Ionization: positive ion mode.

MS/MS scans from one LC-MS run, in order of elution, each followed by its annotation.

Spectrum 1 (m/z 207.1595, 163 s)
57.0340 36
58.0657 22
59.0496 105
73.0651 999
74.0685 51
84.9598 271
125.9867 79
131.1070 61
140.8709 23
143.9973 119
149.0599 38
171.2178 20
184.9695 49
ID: C10H23O4+; most likely C10H22O4 as [M+H]+. No structure assigned. Likely class: Organooxygen compounds.
Peak formulas, by exact mass: 59.0496 = C3H7O+ loss of C7H16O3; 73.0651 = C4H9O+ loss of C6H14O3; 131.1070 = C7H15O2+ loss of C3H8O2
Chance of each structure for C10H22O4 [M+H]+: COCC(C)OCC(C)OCC(C)O (48%); 2-[2-(2-methoxypropoxy)propoxy]propan-1-ol, COC(C)COC(C)COC(C)CO (11%); 2-[1-(1-methoxypropan-2-yloxy)propan-2-yloxy]propan-1-ol, COCC(C)OCC(C)OC(C)CO (4%); 1-[1-(2-methoxypropoxy)propan-2-yloxy]propan-2-ol, COC(C)COCC(C)OCC(C)O (4%); not listed (33%)

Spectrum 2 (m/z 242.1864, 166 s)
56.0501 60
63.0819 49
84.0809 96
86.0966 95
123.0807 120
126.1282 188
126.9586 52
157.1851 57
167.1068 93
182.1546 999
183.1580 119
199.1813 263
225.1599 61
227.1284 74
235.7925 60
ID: Formula only (level 4): C12H23N3O2, [M+H]+.
Peak formulas, by exact mass: 56.0501 = C3H6N+ loss of C9H18N2O2; 84.0809 = C5H10N+ loss of C7H14N2O2; 86.0966 = C5H12N+ loss of C7H12N2O2; 123.0807 = C8H11O+ loss of C4H13N3O; 126.1282 = C8H16N+ loss of C4H8N2O2; 167.1068 = C10H15O2+ loss of C2H9N3; 182.1546 = C11H20NO+ loss of CH4N2O; 199.1813 = C11H23N2O+ loss of HNCO; 225.1599 = C12H21N2O2+ loss of NH3

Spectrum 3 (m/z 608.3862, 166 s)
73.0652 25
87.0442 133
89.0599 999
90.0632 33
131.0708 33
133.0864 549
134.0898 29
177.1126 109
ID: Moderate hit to HO-PEG13-OH, OCCOCCOCCOCCOCCOCCOCCOCCOCCOCCOCCOCCOCCO; C26H54O14 as [M+NH4]+. The formula is firmer than the structure.
Peak formulas, by exact mass: 73.0652 = C4H9O+; 87.0442 = C4H7O2+; 89.0599 = C4H9O2+; 133.0864 = C6H13O3+; 177.1126 = C8H17O4+

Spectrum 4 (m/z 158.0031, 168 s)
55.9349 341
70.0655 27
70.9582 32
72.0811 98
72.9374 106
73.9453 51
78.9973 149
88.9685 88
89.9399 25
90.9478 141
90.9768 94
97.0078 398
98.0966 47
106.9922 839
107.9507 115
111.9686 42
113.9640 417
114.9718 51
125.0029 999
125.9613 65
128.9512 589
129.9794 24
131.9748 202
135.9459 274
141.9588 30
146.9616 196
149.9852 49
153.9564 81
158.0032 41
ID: No annotation.

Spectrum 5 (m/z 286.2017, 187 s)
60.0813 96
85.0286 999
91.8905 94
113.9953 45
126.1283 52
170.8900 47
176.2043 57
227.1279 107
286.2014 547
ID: Fragments are those of a acylcarnitine. Mass fits CAR 8:1, C15H27NO4, as [M+H]+.
Peak formulas, by exact mass: 60.0813 = C3H10N+; 85.0286 = C4H5O2+; 126.1283 = C8H16N+ loss of C7H12O4; 227.1279 = C12H19O4+ loss of C3H9N; 286.2014 = precursor

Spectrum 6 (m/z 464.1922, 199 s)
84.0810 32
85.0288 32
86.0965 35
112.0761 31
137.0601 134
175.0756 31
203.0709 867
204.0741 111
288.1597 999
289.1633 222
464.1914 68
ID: C23H30NO9+; most likely C23H29NO9 as [M+H]+. No structure assigned. Likely class: Organooxygen compounds.
Peak formulas, by exact mass: 137.0601 = C8H9O2+; 203.0709 = C12H11O3+; 288.1597 = C17H22NO3+ loss of C6H8O6; 464.1914 = precursor
Chance of each structure for C23H29NO9 [M+H]+: COc1cc(C=CC=CC(=O)N2CCCCC2)ccc1OC1OC(C(=O)O)C(O)C(O)C1O (in silico) (21%); COc1ccc(C=CC=CC(=O)N2CCCCC2)cc1OC1OC(C(=O)O)C(O)C(O)C1O (in silico) (3%); not listed (76%)

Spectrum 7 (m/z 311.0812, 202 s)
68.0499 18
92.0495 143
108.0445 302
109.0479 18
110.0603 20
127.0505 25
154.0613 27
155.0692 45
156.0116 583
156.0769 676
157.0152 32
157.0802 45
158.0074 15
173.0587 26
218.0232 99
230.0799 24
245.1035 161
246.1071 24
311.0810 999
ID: Neutral formula C12H14N4O4S ([M+H]+); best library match Sulfadimethoxine, SMILES c1cc(S(=O)(=O)Nc2cc(OC)nc(OC)n2)ccc1N. Could also be Sulfadoxine (COc1ncnc(NS(=O)(=O)c2ccc(N)cc2)c1OC). (Benzenoids > Benzene and substituted derivatives).
Peak formulas, by exact mass: 92.0495 = C6H6N+; 108.0445 = C6H6NO+; 110.0603 = C6H8NO+; 127.0505 = C5H7N2O2+ loss of C7H8N2O2S; 154.0613 = C6H8N3O2+ loss of C6H7NO2S; 156.0116 = C6H6NO2S+ loss of C6H9N3O2; 156.0769 = C6H10N3O2+ loss of C6H5NO2S; 218.0232 = C6H8N3O4S+ loss of C6H7N; 245.1035 = C12H13N4O2+ loss of H2O2S; 311.0810 = precursor

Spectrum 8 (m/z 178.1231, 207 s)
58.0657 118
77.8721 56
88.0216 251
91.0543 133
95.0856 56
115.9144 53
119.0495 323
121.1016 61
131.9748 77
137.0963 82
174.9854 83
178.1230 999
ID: Ion formula C11H16NO+; adduct and structure open.
Peak formulas, by exact mass: 58.0657 = C3H8N+ loss of C8H8O; 91.0543 = C7H7+ loss of C4H9NO; 95.0856 = C7H11+ loss of C4H5NO; 119.0495 = C8H7O+ loss of C3H9N; 121.1016 = C9H13+ loss of C2H3NO; 137.0963 = C9H13O+ loss of C2H3N; 178.1230 = precursor
Chance of each structure for C11H16NO [M]+: trimethyl(phenacyl)azanium, C[N+](C)(C)CC(=O)c1ccccc1 (38%); (2-formylphenyl)methyl-trimethylazanium, C[N+](C)(C)Cc1ccccc1C=O (24%); (3-formylphenyl)methyl-trimethylazanium, C[N+](C)(C)Cc1cccc(C=O)c1 (7%); [(E)-2-(4-hydroxyphenyl)ethenyl]-trimethylazanium, C[N+](C)(C)C=Cc1ccc(O)cc1 (5%); (4-formylphenyl)methyl-trimethylazanium, C[N+](C)(C)Cc1ccc(C=O)cc1 (3%); not listed (23%)

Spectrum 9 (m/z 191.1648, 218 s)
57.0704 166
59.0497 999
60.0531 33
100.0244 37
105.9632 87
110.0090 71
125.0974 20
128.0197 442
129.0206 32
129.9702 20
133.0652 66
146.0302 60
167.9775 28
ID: C10H23O3+; most likely C10H22O3 as [M+H]+. No structure assigned. Likely class: Organooxygen compounds.
Peak formulas, by exact mass: 57.0704 = C4H9+ loss of C6H14O3; 59.0497 = C3H7O+ loss of C7H16O2
Chance of each structure for C10H22O3 [M+H]+: 1-(1-butoxypropan-2-yloxy)propan-2-ol, CCCCOCC(C)OCC(C)O (27%); 2-(2-butoxypropoxy)propan-1-ol, CCCCOC(C)COC(C)CO (5%); 3-(3-butoxypropoxy)propan-1-ol, CCCCOCCCOCCCO (in silico) (3%); 1-(2-butoxypropoxy)propan-2-ol, CCCCOC(C)COCC(C)O (3%); not listed (62%)

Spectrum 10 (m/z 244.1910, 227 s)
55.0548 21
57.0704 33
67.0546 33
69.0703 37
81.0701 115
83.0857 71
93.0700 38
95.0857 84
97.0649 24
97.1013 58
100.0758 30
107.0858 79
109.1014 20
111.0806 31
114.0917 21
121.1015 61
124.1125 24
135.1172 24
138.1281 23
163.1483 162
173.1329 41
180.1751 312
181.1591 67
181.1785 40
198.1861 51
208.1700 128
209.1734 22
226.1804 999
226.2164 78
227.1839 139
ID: C13H26NO3+; most likely C13H25NO3 as [M+H]+. No structure assigned. Likely class: Fatty Acyls.
Peak formulas, by exact mass: 81.0701 = C6H9+ loss of C7H17NO3; 83.0857 = C6H11+ loss of C7H15NO3; 95.0857 = C7H11+ loss of C6H15NO3; 97.1013 = C7H13+ loss of C6H13NO3; 107.0858 = C8H11+ loss of C5H15NO3; 121.1015 = C9H13+ loss of C4H13NO3; 163.1483 = C12H19+ loss of CH7NO3; 173.1329 = C13H17+ loss of H9NO3; 180.1751 = C12H22N+ loss of CH2O2 + H2O; 181.1591 = C12H21O+ loss of CH5NO2; 198.1861 = C12H24NO+ loss of CH2O2; 208.1700 = C13H22NO+ loss of 2 H2O; 226.1804 = C13H24NO2+ loss of H2O
Chance of each structure for C13H25NO3 [M+H]+: 13-amino-13-oxotridecanoic acid, NC(=O)CCCCCCCCCCCC(=O)O (in silico) (21%); not listed (79%)

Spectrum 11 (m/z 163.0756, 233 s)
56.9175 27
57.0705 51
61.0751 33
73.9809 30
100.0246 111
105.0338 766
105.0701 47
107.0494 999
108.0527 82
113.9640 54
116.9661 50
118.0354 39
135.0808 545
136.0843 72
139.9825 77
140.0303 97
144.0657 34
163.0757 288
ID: Ion formula C10H11O2+; adduct and structure open.
Peak formulas, by exact mass: 105.0338 = C7H5O+ loss of C3H6O; 105.0701 = C8H9+ loss of C2H2O2; 107.0494 = C7H7O+ loss of C3H4O; 135.0808 = C9H11O+ loss of CO; 163.0757 = precursor
Chance of each structure for C10H10O2 [M+H]+: Allyl benzoate, C=CCOC(=O)c1ccccc1 (40%); 1-phenylbutane-1,2-dione, CCC(=O)C(=O)c1ccccc1 (11%); not listed (49%)

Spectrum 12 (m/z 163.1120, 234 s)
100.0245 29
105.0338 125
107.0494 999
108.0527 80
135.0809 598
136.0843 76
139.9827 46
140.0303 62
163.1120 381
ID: Ion formula C11H15O+; adduct and structure open.
Peak formulas, by exact mass: 105.0338 = C7H5O+ loss of C4H10; 107.0494 = C7H7O+ loss of C4H8; 135.0809 = C9H11O+ loss of C2H4; 163.1120 = precursor
Chance of each structure for C11H16O2 [M+H-H2O]+: 1-(4-ethoxyphenyl)propan-1-ol, CCOc1ccc(C(O)CC)cc1 (18%); not listed (82%)
